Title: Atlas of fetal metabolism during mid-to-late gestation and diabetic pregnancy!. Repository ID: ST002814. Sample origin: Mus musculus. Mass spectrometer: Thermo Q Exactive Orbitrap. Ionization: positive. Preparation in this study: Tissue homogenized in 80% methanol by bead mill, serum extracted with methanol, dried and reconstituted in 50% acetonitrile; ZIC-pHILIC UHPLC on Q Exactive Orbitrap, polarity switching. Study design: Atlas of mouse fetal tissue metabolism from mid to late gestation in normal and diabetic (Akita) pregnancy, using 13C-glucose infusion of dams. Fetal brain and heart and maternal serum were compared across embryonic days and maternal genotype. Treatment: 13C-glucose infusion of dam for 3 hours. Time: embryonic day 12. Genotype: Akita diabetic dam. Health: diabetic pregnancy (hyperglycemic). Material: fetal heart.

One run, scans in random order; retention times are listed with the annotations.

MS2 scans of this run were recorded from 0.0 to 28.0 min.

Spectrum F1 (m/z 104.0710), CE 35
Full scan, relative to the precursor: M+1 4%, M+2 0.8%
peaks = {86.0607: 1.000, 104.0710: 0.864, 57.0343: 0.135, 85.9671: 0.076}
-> The ion is C4H10NO2+. Estimated probability 0.96. Observed at 1410 s.
Structure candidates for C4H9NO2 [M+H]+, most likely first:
- HBA, CC(O)CC(N)=O 0.22
- 3-amino-2-hydroxybutanal, CC(N)C(O)C=O 0.06
- amino(oxetan-3-yl)methanol, NC(O)C1COC1 0.06
- none of these 0.66
Assigned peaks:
- 57.0343 = C3H5O+
- 86.0607 = C4H8NO+
- 104.0710 = precursor

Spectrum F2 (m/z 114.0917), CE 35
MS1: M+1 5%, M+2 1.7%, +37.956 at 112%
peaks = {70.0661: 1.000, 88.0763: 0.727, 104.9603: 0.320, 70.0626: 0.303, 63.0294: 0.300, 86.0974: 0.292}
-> The ion is C6H12NO+. Estimated probability 0.94. Observed at 1578 s.
Structure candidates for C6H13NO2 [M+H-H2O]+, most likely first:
- 4-(2-Hydroxyethyl)morpholine, OCCN1CCOCC1 0.26
- none of these 0.74
Assigned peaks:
- 70.0661 = C4H8N+
- 86.0974 = C5H12N+
- 88.0763 = C4H10NO+

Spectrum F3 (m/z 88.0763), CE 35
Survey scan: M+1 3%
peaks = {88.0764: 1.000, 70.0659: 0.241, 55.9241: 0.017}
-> The ion is C4H10NO+. Possibly formed in the source. Estimated probability 0.91. Observed at 1490 s.
Assigned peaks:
- 70.0659 = C4H8N+
- 88.0764 = precursor

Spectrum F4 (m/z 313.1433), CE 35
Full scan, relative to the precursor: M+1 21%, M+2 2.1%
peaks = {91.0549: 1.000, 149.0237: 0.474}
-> The ion is C19H21O4+. Likely class: Benzene and substituted derivatives. Estimated probability 1.00. Observed at 1244 s.
Assigned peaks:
- 91.0549 = C7H7+
- 149.0237 = C8H5O3+

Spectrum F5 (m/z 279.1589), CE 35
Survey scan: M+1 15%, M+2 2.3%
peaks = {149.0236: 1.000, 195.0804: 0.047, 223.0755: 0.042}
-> Likely formula C16H22O4 ([M+H]+, ion C16H23O4+). Estimated probability 0.86. Observed at 1568 s.
Structure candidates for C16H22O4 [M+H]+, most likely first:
- Dibutyl phthalate, CCCCOC(=O)c1ccccc1C(=O)OCCCC 0.29
- Diisobutyl phthalate, CC(C)COC(=O)c1ccccc1C(=O)OCC(C)C 0.07
- Octyl hydrogen phthalate, CCCCCCCCOC(=O)c1ccccc1C(=O)O 0.06
- none of these 0.58
Assigned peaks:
- 149.0236 = C8H5O3+
- 195.0804 = C14H11O+

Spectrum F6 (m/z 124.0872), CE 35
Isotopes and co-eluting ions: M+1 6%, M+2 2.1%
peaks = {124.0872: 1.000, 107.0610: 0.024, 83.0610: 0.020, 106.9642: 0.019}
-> The ion is C6H10N3+. Estimated probability 1.00. Observed at 1672 s.
Assigned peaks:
- 83.0610 = C4H7N2+
- 107.0610 = C6H7N2+
- 124.0872 = precursor

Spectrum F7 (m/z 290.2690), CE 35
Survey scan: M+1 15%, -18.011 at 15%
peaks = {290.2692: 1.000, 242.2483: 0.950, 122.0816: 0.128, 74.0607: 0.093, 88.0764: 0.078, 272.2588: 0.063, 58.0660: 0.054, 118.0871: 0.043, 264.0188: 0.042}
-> Likely formula C16H35NO3 ([M+H]+, ion C16H36NO3+). Estimated probability 0.88. Observed at 1369 s.
Structure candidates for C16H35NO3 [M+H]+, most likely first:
- N,N-bis(2-hydroxyethyl)dodecan-1-amine oxide, CCCCCCCCCCCC[N+]([O-])(CCO)CCO 0.49
- none of these 0.51
Assigned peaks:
- 58.0660 = C3H8N+
- 74.0607 = C3H8NO+
- 88.0764 = C4H10NO+
- 118.0871 = C5H12NO2+
- 122.0816 = C4H12NO3+
- 242.2483 = C15H32NO+
- 272.2588 = C16H34NO2+
- 290.2692 = precursor

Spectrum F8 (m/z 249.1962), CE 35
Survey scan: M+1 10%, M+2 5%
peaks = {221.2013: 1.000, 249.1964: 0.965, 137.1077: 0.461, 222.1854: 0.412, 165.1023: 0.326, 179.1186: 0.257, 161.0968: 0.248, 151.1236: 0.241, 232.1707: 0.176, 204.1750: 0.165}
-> The ion is C15H25N2O+. Estimated probability 0.92. Observed at 1379 s.
Assigned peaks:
- 137.1077 = C8H13N2+
- 151.1236 = C9H15N2+
- 161.0968 = C11H13O+
- 165.1023 = C9H13N2O+
- 179.1186 = C10H15N2O+
- 204.1750 = C14H22N+
- 221.2013 = C14H25N2+
- 222.1854 = C14H24NO+
- 232.1707 = C15H22NO+
- 249.1964 = precursor

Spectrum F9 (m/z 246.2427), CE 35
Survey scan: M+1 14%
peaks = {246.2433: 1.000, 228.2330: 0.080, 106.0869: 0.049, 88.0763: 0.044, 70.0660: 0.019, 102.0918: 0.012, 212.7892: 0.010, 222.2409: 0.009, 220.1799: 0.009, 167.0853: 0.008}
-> The ion is C14H32NO2+. Likely class: Fatty Acyls. Estimated probability 1.00. Observed at 1393 s.
Assigned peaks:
- 228.2330 = C14H30NO+
- 246.2433 = precursor
